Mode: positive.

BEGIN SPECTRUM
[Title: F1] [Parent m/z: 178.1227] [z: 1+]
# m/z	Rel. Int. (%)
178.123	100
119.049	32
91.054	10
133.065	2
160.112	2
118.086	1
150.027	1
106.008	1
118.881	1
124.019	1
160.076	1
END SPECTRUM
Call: The ion is C11H16NO+. (p = 1.00). Retention 0.7 min.
Chance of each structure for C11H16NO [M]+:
- [(E)-2-(4-hydroxyphenyl)ethenyl]-trimethylazanium, C[N+](C)(C)C=Cc1ccc(O)cc1 (0.12)
- trimethyl(phenacyl)azanium, C[N+](C)(C)CC(=O)c1ccccc1 (0.10)
- trimethyl-(4-methylbenzoyl)azanium, Cc1ccc(C(=O)[N+](C)(C)C)cc1 (0.06)
- (2-formylphenyl)methyl-trimethylazanium, C[N+](C)(C)Cc1ccccc1C=O (0.05)
- other (0.67)

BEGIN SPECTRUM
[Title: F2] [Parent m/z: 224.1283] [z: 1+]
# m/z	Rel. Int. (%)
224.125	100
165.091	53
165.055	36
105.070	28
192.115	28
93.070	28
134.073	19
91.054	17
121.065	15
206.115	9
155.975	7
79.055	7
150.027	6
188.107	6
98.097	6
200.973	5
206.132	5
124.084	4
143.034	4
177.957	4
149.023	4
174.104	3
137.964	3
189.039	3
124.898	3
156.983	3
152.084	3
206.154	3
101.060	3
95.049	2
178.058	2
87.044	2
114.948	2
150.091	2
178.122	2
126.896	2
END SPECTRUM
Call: Unknown. Retention 0.7 min.

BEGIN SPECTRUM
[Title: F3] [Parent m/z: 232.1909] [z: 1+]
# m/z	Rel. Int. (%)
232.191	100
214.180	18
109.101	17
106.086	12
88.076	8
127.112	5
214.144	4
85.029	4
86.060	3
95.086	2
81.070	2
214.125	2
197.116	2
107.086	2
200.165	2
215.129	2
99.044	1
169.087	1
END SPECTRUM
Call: The ion is C12H26NO3+. (p = 0.99). Retention 0.7 min.

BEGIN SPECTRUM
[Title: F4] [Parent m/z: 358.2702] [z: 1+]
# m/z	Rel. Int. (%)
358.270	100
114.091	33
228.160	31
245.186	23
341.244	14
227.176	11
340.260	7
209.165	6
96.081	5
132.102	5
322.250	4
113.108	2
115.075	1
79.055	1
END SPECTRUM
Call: The ion is C18H36N3O4+. (p = 1.00). Retention 0.7 min.

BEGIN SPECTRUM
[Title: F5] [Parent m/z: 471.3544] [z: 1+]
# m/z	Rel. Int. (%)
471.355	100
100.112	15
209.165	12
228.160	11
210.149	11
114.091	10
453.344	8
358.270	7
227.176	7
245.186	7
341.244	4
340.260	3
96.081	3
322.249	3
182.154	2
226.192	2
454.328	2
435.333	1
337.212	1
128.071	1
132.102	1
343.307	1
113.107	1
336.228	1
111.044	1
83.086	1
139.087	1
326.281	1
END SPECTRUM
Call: Ion C24H47N4O5+, likely [M+H]+ of C24H46N4O5; structure open. Likely class: Fatty Acyls. (p = 0.97). Retention 0.7 min.

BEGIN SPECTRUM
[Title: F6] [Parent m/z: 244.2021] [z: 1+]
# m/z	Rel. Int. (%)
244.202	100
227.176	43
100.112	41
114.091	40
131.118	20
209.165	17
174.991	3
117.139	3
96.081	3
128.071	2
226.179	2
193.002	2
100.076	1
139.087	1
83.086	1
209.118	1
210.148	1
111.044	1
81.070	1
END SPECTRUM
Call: The ion is C12H26N3O2+. (p = 1.00). Retention 1.0 min.

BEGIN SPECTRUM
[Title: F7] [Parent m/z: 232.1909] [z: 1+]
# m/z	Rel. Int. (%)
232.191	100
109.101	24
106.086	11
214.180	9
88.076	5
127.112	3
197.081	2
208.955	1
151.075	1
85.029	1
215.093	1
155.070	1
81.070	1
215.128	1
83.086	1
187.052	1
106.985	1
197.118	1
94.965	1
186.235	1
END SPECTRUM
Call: The ion is C12H26NO3+. (p = 0.99). Retention 1.8 min.

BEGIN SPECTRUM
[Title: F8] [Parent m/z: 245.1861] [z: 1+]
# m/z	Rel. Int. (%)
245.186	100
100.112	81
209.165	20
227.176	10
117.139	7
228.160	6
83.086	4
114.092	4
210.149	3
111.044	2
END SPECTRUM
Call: Ion C12H25N2O3+, likely [M+H]+ of C12H24N2O3; structure open. (p = 0.99). Retention 1.9 min.
Chance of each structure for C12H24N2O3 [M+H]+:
- 6-(6-aminohexylamino)-6-oxohexanoic acid, NCCCCCCNC(=O)CCCCC(=O)O (in silico) (0.22)
- other (0.78)

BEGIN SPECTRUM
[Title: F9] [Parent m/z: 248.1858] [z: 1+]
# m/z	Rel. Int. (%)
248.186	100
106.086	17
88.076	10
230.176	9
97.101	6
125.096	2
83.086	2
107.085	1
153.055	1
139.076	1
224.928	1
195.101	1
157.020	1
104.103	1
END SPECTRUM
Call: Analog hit: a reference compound | CCCCCC(O)CC(=O)NC(CCO)C(=O)O | [M+H]+ | delta -13.9793 | +H2 -O. (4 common, 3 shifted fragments) Ion C12H26NO4+, neutral C12H25NO4. The scaffold is a hypothesis. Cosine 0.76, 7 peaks. Retention 2.1 min.

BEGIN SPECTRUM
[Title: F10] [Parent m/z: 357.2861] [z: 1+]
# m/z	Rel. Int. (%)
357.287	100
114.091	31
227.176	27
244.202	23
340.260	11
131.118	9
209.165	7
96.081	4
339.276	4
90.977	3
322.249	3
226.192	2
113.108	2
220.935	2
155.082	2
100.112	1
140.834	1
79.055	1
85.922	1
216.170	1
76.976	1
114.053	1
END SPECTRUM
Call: Ion C18H37N4O3+, likely [M+H]+ of C18H36N4O3; structure open. (p = 0.98). Retention 2.4 min.
Chance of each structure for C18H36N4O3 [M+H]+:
- NCCCCCC(=O)NCCCCCC(=O)NCCCCCC(N)=O (in silico) (0.21)
- other (0.79)

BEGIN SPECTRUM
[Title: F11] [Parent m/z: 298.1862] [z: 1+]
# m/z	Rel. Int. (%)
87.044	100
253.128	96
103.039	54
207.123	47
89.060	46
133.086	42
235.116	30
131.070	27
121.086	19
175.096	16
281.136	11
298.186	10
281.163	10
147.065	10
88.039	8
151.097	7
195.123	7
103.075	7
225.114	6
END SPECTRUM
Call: The ion is C12H28NO7+. Likely class: Carboxylic acids and derivatives. (p = 1.00). Retention 2.4 min.

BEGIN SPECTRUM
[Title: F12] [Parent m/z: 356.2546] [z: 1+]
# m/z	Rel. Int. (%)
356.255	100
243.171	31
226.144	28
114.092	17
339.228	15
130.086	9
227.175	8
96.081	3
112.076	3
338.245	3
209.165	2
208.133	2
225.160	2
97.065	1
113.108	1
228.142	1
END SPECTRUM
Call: The ion is C18H34N3O4+. (p = 0.99). Retention 2.6 min.

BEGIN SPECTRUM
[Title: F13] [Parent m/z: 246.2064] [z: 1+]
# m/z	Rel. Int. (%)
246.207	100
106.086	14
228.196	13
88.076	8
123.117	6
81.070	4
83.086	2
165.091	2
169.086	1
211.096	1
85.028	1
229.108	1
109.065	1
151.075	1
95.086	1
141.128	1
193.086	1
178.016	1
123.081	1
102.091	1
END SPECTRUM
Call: Ion C13H28NO3+, likely [M+H]+ of C13H27NO3; structure open. (p = 0.75). Retention 2.6 min.

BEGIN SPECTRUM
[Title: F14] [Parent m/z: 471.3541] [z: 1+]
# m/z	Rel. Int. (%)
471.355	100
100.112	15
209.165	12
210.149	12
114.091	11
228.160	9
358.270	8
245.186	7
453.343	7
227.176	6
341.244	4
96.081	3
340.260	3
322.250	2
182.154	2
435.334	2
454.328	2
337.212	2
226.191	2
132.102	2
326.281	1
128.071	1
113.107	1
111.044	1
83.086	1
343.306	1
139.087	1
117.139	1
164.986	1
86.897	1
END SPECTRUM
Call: Ion C24H47N4O5+, likely [M+H]+ of C24H46N4O5; structure open. (p = 0.97). Retention 2.7 min.

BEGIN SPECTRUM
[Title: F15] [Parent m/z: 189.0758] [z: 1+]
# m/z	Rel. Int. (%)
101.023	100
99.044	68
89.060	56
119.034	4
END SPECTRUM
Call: Ion C8H13O5+, likely [M+H]+ of C8H12O5; structure open. (p = 0.90). Retention 2.8 min.

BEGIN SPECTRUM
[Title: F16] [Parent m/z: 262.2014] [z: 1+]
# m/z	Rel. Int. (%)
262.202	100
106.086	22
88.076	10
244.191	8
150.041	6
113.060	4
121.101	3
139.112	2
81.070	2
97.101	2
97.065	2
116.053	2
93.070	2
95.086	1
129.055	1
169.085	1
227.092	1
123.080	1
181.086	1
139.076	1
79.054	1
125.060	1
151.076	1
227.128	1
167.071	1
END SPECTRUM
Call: Ion C13H28NO4+, likely [M+H]+ of C13H27NO4; structure open. Likely class: Fatty Acyls. (p = 0.90). Retention 2.9 min.
Chance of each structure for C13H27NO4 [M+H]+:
- O=C(CCCCCCCCO)N(CCO)CCO (in silico) (0.13)
- other (0.87)

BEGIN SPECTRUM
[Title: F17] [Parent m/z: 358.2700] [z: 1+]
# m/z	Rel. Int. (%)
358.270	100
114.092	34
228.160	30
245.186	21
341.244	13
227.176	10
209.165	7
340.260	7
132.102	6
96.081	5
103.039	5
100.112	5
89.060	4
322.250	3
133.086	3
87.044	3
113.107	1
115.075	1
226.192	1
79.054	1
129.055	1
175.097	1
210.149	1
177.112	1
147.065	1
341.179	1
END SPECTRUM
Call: Ion C18H36N3O4+, likely [M+H]+ of C18H35N3O4; structure open. (p = 0.95). Retention 3.0 min.
Chance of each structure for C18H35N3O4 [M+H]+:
- 6-[6-(6-aminohexanoylamino)hexanoylamino]hexanoic acid, NCCCCCC(=O)NCCCCCC(=O)NCCCCCC(=O)O (0.61)
- other (0.39)

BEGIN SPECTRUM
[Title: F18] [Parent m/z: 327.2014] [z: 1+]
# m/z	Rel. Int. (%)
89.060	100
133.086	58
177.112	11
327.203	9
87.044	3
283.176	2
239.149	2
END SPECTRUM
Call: The ion is C14H31O8+. Likely class: Organooxygen compounds. (p = 1.00). Retention 3.1 min.

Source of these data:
Source given for the study: Ocean Environmental Samples
Instrument: Q Exactive
Study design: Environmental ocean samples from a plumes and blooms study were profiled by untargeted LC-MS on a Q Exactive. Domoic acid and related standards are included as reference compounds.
Method: Q Exactive LC-MS
Project: 220420 PlumesBlooms EnvMetabOrbi
